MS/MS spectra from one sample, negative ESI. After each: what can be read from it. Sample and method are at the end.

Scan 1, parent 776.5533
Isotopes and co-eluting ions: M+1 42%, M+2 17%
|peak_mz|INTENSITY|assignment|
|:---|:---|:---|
|59.012|44||
|71.012|85||
|73.039|44||
|76.959|39||
|89.023|178||
|101.023|98||
|113.023|73||
|119.034|178||
|169.099|42||
|179.055|170|C6H11O6-|
|273.700|47||
|326.271|250||
|409.863|45||
|504.318|52|C25H46NO9-|
|730.547|999|C40H76NO10- loss of CH2O2|
Identity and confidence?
Ion formula C41H78NO12-; adduct and structure open. RT = 10.3 min Energy setting: 21.5.

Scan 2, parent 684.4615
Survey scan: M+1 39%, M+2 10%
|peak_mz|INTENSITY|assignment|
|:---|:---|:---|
|227.201|317|C14H27O2-|
|277.217|999|C18H29O2-|
|424.247|85|C19H39NO7P-|
|684.460|363|C37H67NO8P- precursor|
What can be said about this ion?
Lipid: PE 14:0_18:3 (C37H68NO8P, [M-H]-). RT = 10.3 min Energy setting: 21.5.

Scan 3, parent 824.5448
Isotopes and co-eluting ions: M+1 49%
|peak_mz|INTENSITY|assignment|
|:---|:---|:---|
|84.950|56||
|277.217|682|C18H29O2-|
|279.233|669|C18H31O2-|
|502.294|48|C25H45NO7P-|
|504.310|44|C25H47NO7P-|
|764.524|999|C43H75NO8P- loss of C2H4O2|
Identity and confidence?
Fragments are those of a phosphatidylcholine. Mass fits PC 18:2_18:3, C44H78NO8P, as [M+HCOO]-. Chain lengths come from the fragments; sn-positions and double-bond positions are open. RT = 10.5 min Energy setting: 21.5.

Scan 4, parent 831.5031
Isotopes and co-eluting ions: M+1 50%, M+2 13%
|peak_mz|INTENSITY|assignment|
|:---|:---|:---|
|152.995|10|C3H6O5P-|
|223.000|8|C6H8O7P-|
|241.012|54|C6H10O8P-|
|255.232|28|C16H31O2-|
|277.218|30|C18H29O2-|
|297.037|5|C9H14O9P-|
|391.225|57|C19H36O6P-|
|413.210|8|C21H34O6P-|
|553.278|50|C25H46O11P-|
|571.292|6||
|575.262|8|C27H44O11P-|
|831.503|999|C43H76O13P- precursor|
Annotation?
phosphatidylinositol; PI 16:0_18:3; C43H77O13P; [M-H]-. RT = 10.5 min Energy setting: 21.5.

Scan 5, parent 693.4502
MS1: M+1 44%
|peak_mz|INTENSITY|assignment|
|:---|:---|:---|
|77.052|46||
|78.958|347||
|96.968|38||
|152.995|588|C3H6O5P-|
|219.151|32||
|277.217|836|C18H29O2-|
|279.233|943|C18H31O2-|
|413.210|856|C21H34O6P-|
|413.266|31||
|415.226|999|C21H36O6P-|
|431.221|267|C21H36O7P-|
|433.236|372|C21H38O7P-|
|693.450|871|C39H66O8P- precursor|
What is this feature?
Head-group and chain ions give phosphatidic acid: PA 18:2_18:3, C39H67O8P, [M-H]-. RT = 10.7 min Energy setting: 21.5.

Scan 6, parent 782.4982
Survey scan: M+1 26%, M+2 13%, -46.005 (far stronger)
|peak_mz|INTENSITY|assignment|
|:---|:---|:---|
|117.113|52||
|152.995|130|C3H6O5P-|
|182.201|65||
|190.877|55||
|279.234|389|C18H31O2-|
|402.720|66||
|415.012|69||
|415.224|684|C21H36O6P-|
|433.235|229|C21H38O7P-|
|695.466|999|C39H68O8P- loss of C3H5NO2|
|782.493|324|C42H73NO10P- precursor|
Identity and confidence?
Lipid: PS 18:2_18:2 (C42H74NO10P, [M-H]-). RT = 10.7 min Energy setting: 21.5.

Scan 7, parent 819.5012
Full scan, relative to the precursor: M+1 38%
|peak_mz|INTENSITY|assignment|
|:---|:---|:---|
|80.036|19||
|82.077|20||
|91.059|59||
|119.022|20||
|241.012|76|C6H10O8P-|
|241.217|44|C15H29O2-|
|277.218|67|C18H29O2-|
|279.233|34|C18H31O2-|
|377.210|58|C18H34O6P-|
|539.266|32||
|606.788|22||
|697.817|23||
|819.503|999|C42H76O13P- precursor|
What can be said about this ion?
[M-H]- of PI 15:0_18:2, C42H77O13P (rule-based lipid annotation). RT = 10.8 min Energy setting: 21.5.

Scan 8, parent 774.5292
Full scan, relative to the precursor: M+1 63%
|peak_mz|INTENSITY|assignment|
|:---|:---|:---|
|169.820|38||
|176.919|31||
|199.235|33||
|227.201|223|C14H27O2-|
|237.266|32||
|279.233|806|C18H31O2-|
|396.275|35||
|452.280|115||
|676.117|37||
|714.508|999|C39H73NO8P- loss of C2H4O2|
What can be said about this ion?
Head-group and chain ions give phosphatidylcholine: PC 14:0_18:2, C40H76NO8P, [M+HCOO]-. RT = 10.9 min Energy setting: 21.5.

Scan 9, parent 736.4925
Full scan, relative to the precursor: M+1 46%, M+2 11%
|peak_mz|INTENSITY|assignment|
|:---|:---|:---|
|277.217|691|C18H29O2-|
|279.233|999|C18H31O2-|
|474.262|64|C23H41NO7P-|
|476.279|39||
|736.493|385|C41H71NO8P- precursor|
Which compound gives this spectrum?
Lipid: PE 18:2_18:3 (C41H72NO8P, [M-H]-). RT = 10.9 min Energy setting: 21.5.

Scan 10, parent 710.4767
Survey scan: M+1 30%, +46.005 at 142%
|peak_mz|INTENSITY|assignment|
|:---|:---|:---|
|70.102|69||
|81.014|82||
|106.004|81||
|148.154|72||
|176.161|78||
|209.760|82||
|231.209|84||
|253.217|212|C16H29O2-|
|255.232|337|C16H31O2-|
|275.202|999|C18H27O2-|
|277.218|937|C18H29O2-|
|452.279|115|C21H43NO7P-|
|534.461|95||
|710.477|894|C39H69NO8P- precursor|
Annotation?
Ion C39H69NO8P-, likely [M-H]- of C39H70NO8P; structure open. RT = 10.9 min Energy setting: 21.5.

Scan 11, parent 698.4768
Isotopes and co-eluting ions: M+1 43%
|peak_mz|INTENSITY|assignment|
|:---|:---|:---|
|241.217|330|C15H29O2-|
|277.217|999|C18H29O2-|
|438.263|60||
|698.477|400|C38H69NO8P- precursor|
Annotation?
[M-H]- of PE 15:0_18:3, C38H70NO8P (rule-based lipid annotation). RT = 10.9 min Energy setting: 21.5.

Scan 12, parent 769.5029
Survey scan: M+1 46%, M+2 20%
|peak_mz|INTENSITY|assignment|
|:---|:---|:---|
|152.995|58|C3H6O5P-|
|277.218|30||
|279.233|914|C18H31O2-|
|415.226|40|C21H36O6P-|
|489.260|29||
|507.273|31||
|769.503|999|C42H74O10P- precursor|
Best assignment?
Lipid: PG 18:2_18:2 (C42H75O10P, [M-H]-). RT = 11.1 min Energy setting: 21.5.

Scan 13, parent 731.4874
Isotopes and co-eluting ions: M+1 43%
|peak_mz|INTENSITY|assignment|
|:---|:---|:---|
|71.038|146||
|152.994|39||
|158.872|29||
|241.217|346|C15H29O2-|
|279.204|39||
|279.233|505|C18H31O2-|
|362.754|26||
|377.207|31||
|429.907|29||
|489.261|32|C24H42O8P-|
|731.487|999|C39H72O10P- precursor|
Annotation?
PG 15:0_18:2, C39H73O10P, [M-H]-; phosphatidylglycerol (or its isomer BMP) by its class-specific fragments. RT = 11.1 min Energy setting: 21.5.

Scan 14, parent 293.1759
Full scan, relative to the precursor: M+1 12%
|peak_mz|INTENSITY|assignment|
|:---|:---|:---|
|111.088|101||
|188.802|102||
|220.146|156|C14H20O2-•|
|221.154|847|C14H21O2- loss of C3H4O2|
|236.105|999|C13H16O4-•|
|239.023|104||
|293.177|632|C17H25O4- precursor|
Which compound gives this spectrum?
Ion formula C17H25O4-; adduct and structure open. RT = 11.1 min Energy setting: 21.5.

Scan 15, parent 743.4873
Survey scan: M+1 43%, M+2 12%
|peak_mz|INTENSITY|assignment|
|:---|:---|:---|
|152.995|65|C3H6O5P-|
|255.233|248|C16H31O2-|
|277.217|711|C18H29O2-|
|391.225|42|C19H36O6P-|
|465.265|26||
|483.274|33||
|743.487|999|C40H72O10P- precursor|
What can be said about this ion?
Lipid: PG 16:0_18:3 (C40H73O10P, [M-H]-). RT = 11.2 min Energy setting: 21.5.

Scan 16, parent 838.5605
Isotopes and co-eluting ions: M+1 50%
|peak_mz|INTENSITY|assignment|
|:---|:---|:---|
|277.217|734|C18H29O2-|
|293.249|609|C19H33O2-|
|518.324|73|C26H49NO7P-|
|778.539|999|C44H77NO8P- loss of C2H4O2|
What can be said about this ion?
PC 18:3_19:2, C45H80NO8P, [M+HCOO]-; phosphatidylcholine by its class-specific fragments. RT = 11.2 min Energy setting: 21.5.

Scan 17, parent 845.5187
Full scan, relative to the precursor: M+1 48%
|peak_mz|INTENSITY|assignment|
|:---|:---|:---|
|93.943|13||
|93.950|55||
|152.995|5||
|223.001|11|C6H8O7P-|
|241.012|51|C6H10O8P-|
|269.248|29|C17H33O2-|
|277.217|22|C18H29O2-|
|297.038|5|C9H14O9P-|
|405.240|47|C20H38O6P-|
|567.294|47|C26H48O11P-|
|575.262|5|C27H44O11P-|
|845.519|999|C44H78O13P- precursor|
What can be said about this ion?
Level 3: PI 17:0_18:3 | C44H79O13P | [M-H]-. Chain lengths come from the fragments; sn-positions and double-bond positions are open. RT = 11.2 min Energy setting: 21.5.

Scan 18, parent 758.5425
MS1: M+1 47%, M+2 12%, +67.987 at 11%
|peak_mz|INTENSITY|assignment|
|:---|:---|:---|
|59.012|80||
|71.012|56||
|89.023|161||
|101.023|82||
|113.023|48||
|119.034|123||
|143.034|33||
|161.044|30||
|179.055|91|C6H11O6-|
|532.474|208|C34H62NO3-|
|550.484|81|C34H64NO4-|
|712.537|999|C40H74NO9- loss of CH2O2|
What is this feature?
Ion formula C41H76NO11-; adduct and structure open. Class: Sphingolipids. RT = 11.2 min Energy setting: 21.5.

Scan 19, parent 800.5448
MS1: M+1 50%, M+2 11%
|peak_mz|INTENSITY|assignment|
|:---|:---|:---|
|253.217|513|C16H29O2-|
|277.218|53|C18H29O2-|
|279.233|637|C18H31O2-|
|478.297|51||
|504.308|49|C25H47NO7P-|
|740.524|999|C41H75NO8P- loss of C2H4O2|
Best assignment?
[M+HCOO]- of PC 16:1_18:2, C42H78NO8P (rule-based lipid annotation). RT = 11.3 min Energy setting: 21.5.

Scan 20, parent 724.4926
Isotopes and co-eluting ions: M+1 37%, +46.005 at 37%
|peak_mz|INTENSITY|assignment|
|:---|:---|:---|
|265.217|495|C17H29O2-|
|277.217|109|C18H29O2-|
|279.233|999|C18H31O2-|
|462.262|52|C22H41NO7P-|
|724.493|420|C40H71NO8P- precursor|
Annotation?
Lipid: PE 17:2_18:2 (C40H72NO8P, [M-H]-). RT = 11.4 min Energy setting: 21.5.

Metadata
Source: Solanum lycopersicum
Instrument: Thermo Q Exactive Plus Orbitrap
Sample metadata: treatment: control (no waterlogging); strain: Moneymaker; extract: isopropanol/chloroform/methanol lipid extraction; method: C30 reversed phase, negative mode; material: roots
Dataset: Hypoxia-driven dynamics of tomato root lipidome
